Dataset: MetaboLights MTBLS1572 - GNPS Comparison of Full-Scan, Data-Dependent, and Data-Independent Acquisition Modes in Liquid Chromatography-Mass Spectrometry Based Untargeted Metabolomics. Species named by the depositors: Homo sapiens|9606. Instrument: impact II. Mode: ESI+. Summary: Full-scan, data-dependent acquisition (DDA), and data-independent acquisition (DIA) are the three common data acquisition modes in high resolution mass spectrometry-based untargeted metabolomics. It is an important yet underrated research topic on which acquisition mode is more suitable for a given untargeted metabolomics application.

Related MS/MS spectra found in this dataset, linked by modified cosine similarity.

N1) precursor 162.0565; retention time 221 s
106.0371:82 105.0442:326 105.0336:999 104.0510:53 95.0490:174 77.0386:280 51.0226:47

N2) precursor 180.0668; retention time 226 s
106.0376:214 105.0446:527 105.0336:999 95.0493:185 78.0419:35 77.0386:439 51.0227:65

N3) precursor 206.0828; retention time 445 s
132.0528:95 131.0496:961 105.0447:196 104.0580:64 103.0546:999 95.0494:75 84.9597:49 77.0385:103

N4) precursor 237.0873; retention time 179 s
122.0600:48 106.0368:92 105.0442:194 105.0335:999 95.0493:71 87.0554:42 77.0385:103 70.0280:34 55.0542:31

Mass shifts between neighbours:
N1 to N2: +18.0103, +H2O
N2 to N3: +26.0160, +C2H2
N2 to N4: +57.0205, +C2H3NO

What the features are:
N2: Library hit: Hippuric acid; C9H9NO3; [M+H]+; O=C(O)CNC(=O)c1ccccc1. Class: Benzene and substituted derivatives.
N1: Composition C9H8NO2+; not identified further.
N3: Composition C11H12NO3+; not identified further. Likely class: Cinnamic acids and derivatives.
N4: Likely formula C11H12N2O4 ([M+H]+, ion C11H13N2O4+).
